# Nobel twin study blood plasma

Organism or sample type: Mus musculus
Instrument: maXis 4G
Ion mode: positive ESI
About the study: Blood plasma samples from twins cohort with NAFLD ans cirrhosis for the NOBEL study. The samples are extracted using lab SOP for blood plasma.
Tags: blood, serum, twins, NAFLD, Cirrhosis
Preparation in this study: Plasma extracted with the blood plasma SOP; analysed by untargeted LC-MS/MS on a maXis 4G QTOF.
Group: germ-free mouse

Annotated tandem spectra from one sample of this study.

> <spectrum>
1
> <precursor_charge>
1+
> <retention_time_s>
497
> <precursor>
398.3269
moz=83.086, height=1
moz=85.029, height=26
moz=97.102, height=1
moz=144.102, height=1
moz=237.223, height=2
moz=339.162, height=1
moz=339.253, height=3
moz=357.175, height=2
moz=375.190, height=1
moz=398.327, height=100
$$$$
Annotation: Level 3: CAR 16:1 | C23H43NO4 | [M+H]+.
Assigned peaks: 83.086: C6H11+; 85.029: C4H5O2+; 144.102: C7H14NO2+; 237.223: C16H29O+; 398.327: C23H44NO4+ precursor

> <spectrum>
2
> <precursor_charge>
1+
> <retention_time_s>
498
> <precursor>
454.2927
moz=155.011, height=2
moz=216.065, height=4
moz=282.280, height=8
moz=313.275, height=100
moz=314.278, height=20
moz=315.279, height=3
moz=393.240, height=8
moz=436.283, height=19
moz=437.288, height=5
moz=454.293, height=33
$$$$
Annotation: lysophosphatidylethanolamine; LPE 16:0; C21H44NO7P; [M+H]+.
Assigned peaks: 216.065: C5H15NO6P+; 282.280: C18H36NO+; 313.275: C19H37O3+; 454.293: C21H45NO7P+ precursor

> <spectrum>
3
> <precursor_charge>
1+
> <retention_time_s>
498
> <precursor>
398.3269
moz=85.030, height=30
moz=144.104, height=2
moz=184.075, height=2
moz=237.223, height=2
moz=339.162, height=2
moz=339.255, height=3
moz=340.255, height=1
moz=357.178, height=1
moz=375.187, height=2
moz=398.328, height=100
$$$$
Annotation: acylcarnitine; CAR 16:1; C23H43NO4; [M+H]+. Double-bond position and branching are not determined.
Assigned peaks: 85.030: C4H5O2+; 237.223: C16H29O+; 339.255: C20H35O4+ loss of C3H9N; 398.328: C23H44NO4+ precursor

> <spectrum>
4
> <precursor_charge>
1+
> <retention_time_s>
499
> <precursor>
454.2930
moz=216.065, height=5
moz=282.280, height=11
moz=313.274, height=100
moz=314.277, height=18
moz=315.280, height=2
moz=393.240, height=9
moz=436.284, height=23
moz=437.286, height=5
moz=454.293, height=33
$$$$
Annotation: Lipid: LPE 16:0 (C21H44NO7P, [M+H]+). Branching and the place of the chain on the backbone are not determined.
Assigned peaks: 216.065: C5H15NO6P+; 282.280: C18H36NO+; 436.284: C21H43NO6P+ loss of H2O; 454.293: C21H45NO7P+ precursor

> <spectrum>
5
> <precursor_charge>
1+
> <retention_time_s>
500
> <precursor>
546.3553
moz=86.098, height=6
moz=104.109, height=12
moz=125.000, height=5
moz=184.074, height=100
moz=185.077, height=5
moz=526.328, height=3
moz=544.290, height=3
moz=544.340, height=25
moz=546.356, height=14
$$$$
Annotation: [M+H]+ of LPC 20:3, C28H52NO7P (rule-based lipid annotation).
Assigned peaks: 86.098: C5H12N+; 104.109: C5H14NO+; 125.000: C2H6O4P+; 184.074: C5H15NO4P+; 546.356: C28H53NO7P+ precursor

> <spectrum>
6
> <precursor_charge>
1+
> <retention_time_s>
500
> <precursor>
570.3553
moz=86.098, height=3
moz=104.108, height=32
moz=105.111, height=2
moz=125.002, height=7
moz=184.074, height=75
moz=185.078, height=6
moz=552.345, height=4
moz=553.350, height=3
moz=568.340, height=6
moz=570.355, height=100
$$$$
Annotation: Fragments are those of a lysophosphatidylcholine. Mass fits LPC 22:5, C30H52NO7P, as [M+H]+.
Assigned peaks: 104.108: C5H14NO+; 125.002: C2H6O4P+; 184.074: C5H15NO4P+; 570.355: C30H53NO7P+ precursor

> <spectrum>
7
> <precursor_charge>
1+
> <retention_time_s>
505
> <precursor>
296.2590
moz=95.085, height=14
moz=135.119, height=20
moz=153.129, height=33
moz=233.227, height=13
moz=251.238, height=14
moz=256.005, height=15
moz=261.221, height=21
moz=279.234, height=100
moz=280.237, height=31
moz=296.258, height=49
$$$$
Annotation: Ion formula C18H34NO2+; adduct and structure open.
Assigned peaks: 95.085: C7H11+; 153.129: C10H17O+; 233.227: C17H29+ loss of CH5NO2; 251.238: C17H31O+ loss of CH3NO; 279.234: C18H31O2+ loss of NH3; 296.258: C18H34NO2+ precursor

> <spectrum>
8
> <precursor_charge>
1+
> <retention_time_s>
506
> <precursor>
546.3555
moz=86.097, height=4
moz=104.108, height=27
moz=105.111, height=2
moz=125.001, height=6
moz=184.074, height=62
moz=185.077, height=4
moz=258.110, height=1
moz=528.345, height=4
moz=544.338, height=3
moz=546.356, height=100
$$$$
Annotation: Fragments are those of a lysophosphatidylcholine. Mass fits LPC 20:3, C28H52NO7P, as [M+H]+.
Assigned peaks: 86.097: C5H12N+; 104.108: C5H14NO+; 125.001: C2H6O4P+; 184.074: C5H15NO4P+; 546.356: C28H53NO7P+ precursor

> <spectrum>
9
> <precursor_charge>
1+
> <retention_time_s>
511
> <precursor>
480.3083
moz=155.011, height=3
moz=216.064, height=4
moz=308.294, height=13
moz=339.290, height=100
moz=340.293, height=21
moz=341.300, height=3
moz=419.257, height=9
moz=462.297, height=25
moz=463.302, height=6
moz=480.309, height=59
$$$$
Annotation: Fragments are those of a lysophosphatidylethanolamine. Mass fits LPE 18:1, C23H46NO7P, as [M+H]+. The chain is known only by its carbons and double bonds.
Assigned peaks: 216.064: C5H15NO6P+; 339.290: C21H39O3+; 419.257: C21H40O6P+ loss of C2H7NO; 480.309: C23H47NO7P+ precursor

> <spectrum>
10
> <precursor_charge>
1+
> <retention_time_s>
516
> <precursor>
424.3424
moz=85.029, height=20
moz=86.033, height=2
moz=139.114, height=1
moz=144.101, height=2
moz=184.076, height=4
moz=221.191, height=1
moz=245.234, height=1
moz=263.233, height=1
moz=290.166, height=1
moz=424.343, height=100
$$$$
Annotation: Ion formula C25H46NO4+; adduct and structure open. Likely class: Fatty Acyls.
Assigned peaks: 85.029: C4H5O2+; 221.191: C15H25O+; 424.343: C25H46NO4+ precursor

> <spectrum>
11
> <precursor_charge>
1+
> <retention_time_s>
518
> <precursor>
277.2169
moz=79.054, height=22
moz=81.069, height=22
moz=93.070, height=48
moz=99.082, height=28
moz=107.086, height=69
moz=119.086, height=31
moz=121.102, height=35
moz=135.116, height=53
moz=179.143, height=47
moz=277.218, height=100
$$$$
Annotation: Ion formula C18H29O2+; adduct and structure open.
Assigned peaks: 79.054: C6H7+; 93.070: C7H9+; 99.082: C6H11O+; 107.086: C8H11+; 119.086: C9H11+; 121.102: C9H13+; 277.218: C18H29O2+ precursor

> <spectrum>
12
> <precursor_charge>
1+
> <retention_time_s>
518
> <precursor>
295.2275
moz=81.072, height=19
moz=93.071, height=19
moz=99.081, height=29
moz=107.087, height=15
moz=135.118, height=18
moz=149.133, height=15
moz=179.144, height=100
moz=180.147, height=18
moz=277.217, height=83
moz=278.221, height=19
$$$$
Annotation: [M+H]+ of FA 18:3;O, C18H30O3; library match, given at the level the spectrum supports.
Assigned peaks: 93.071: C7H9+; 99.081: C6H11O+; 107.087: C8H11+; 135.118: C10H15+; 149.133: C11H17+; 179.144: C12H19O+; 277.217: C18H29O2+ loss of H2O

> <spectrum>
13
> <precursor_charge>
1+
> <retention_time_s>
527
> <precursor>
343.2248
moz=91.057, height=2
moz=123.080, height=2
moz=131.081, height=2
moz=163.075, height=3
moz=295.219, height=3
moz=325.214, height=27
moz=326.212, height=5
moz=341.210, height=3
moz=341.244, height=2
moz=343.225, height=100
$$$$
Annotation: Ion formula C20H32NaO3+; adduct and structure open.
Assigned peaks: 325.214: C20H30NaO2+ loss of H2O; 343.225: C20H32NaO3+ precursor

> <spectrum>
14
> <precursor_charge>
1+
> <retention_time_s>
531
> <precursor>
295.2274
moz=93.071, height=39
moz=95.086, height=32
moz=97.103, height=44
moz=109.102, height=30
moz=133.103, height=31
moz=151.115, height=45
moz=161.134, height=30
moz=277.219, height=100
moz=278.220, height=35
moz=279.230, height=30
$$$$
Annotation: Ion formula C18H31O3+; adduct and structure open.
Assigned peaks: 93.071: C7H9+; 95.086: C7H11+; 97.103: C7H13+; 109.102: C8H13+; 133.103: C10H13+; 161.134: C12H17+; 277.219: C18H29O2+ loss of H2O

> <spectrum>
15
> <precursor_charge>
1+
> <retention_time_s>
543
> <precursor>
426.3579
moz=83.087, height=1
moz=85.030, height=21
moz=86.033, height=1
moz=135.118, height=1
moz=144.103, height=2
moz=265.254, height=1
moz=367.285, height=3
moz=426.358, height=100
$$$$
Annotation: Ion formula C25H48NO4+; adduct and structure open.
Assigned peaks: 85.030: C4H5O2+; 144.103: C7H14NO2+; 426.358: C25H48NO4+ precursor

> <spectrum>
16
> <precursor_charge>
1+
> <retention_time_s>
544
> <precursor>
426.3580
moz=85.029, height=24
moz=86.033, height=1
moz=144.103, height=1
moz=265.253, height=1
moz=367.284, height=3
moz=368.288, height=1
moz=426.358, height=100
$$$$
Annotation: Fragments are those of a acylcarnitine. Mass fits CAR 18:1, C25H47NO4, as [M+H]+.
Assigned peaks: 85.029: C4H5O2+; 144.103: C7H14NO2+; 426.358: C25H48NO4+ precursor

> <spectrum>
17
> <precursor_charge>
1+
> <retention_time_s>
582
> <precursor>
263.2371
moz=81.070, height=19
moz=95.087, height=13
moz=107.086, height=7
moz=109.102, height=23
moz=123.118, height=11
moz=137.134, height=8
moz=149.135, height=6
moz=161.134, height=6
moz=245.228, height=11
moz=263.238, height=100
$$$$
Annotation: Ion formula C18H31O+; adduct and structure open.
Assigned peaks: 81.070: C6H9+; 95.087: C7H11+; 107.086: C8H11+; 109.102: C8H13+; 123.118: C9H15+; 137.134: C10H17+; 161.134: C12H17+; 245.228: C18H29+ loss of H2O; 263.238: C18H31O+ precursor

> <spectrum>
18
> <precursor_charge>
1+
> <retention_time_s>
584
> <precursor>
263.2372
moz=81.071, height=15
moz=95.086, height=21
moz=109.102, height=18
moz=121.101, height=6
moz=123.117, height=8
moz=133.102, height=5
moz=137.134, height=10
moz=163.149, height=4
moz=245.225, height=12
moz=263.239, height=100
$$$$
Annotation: Ion formula C18H31O+; adduct and structure open. Likely class: Fatty Acyls. Possibly formed in the source.
Assigned peaks: 81.071: C6H9+; 95.086: C7H11+; 109.102: C8H13+; 123.117: C9H15+; 133.102: C10H13+; 137.134: C10H17+; 163.149: C12H19+; 263.239: C18H31O+ precursor

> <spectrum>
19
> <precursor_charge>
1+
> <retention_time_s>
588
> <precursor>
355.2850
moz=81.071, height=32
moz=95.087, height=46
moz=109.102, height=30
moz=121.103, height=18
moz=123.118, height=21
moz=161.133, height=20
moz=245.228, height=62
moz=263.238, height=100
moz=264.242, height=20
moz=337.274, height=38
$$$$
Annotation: [M+H]+ of MG 18:2, C21H38O4; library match, given at the level the spectrum supports. Double-bond position and branching are not determined.
Assigned peaks: 81.071: C6H9+; 95.087: C7H11+; 109.102: C8H13+; 121.103: C9H13+; 123.118: C9H15+; 161.133: C12H17+; 245.228: C18H29+; 263.238: C18H31O+ loss of C3H8O3; 337.274: C21H37O3+ loss of H2O

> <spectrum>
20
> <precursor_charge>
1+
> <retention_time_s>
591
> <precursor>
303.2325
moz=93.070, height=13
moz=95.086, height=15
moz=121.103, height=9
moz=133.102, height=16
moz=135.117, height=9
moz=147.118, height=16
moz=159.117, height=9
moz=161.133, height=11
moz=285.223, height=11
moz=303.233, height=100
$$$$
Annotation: Ion formula C20H31O2+; adduct and structure open.
Assigned peaks: 93.070: C7H9+; 95.086: C7H11+; 133.102: C10H13+; 135.117: C10H15+; 147.118: C11H15+; 159.117: C12H15+; 161.133: C12H17+; 285.223: C20H29O+ loss of H2O; 303.233: C20H31O2+ precursor
